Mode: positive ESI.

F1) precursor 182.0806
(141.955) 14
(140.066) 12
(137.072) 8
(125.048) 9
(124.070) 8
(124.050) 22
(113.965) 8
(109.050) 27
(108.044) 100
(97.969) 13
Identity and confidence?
Composition C9H12NO3+; not identified further. (p = 0.97). RT 1.2 min.

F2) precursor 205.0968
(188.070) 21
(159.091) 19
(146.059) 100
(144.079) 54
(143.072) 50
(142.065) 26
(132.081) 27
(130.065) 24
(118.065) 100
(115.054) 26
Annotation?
Putatively Tryptophan (C11H12N2O2, [M+H]+): c1[nH]c2ccccc2c1CC(N)C(=O)O. RT 0.9 min.

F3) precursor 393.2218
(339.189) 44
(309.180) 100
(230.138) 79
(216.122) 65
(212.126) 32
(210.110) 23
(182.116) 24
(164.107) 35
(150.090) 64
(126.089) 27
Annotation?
Likely formula C17H32N2O8 ([M+H]+, ion C17H33N2O8+). Likely class: Carboxylic acids and derivatives. (p = 0.92). RT 1.2 min.

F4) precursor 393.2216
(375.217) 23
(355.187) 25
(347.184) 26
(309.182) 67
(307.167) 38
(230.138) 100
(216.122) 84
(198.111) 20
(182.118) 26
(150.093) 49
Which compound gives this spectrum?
Likely formula C17H32N2O8 ([M+H]+, ion C17H33N2O8+). (p = 0.91). RT 1.3 min.

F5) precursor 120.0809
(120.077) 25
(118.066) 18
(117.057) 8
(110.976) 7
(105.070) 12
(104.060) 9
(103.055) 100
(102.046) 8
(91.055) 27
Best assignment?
Composition C8H10N+; not identified further. (p = 1.00). RT 0.6 min.

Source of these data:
The study covers: Homo sapiens, Rattus norvegicus
Instrument: maXis
Preparation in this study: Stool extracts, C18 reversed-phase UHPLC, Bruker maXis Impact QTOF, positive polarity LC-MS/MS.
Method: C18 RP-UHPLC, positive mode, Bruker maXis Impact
Material: stool
Project: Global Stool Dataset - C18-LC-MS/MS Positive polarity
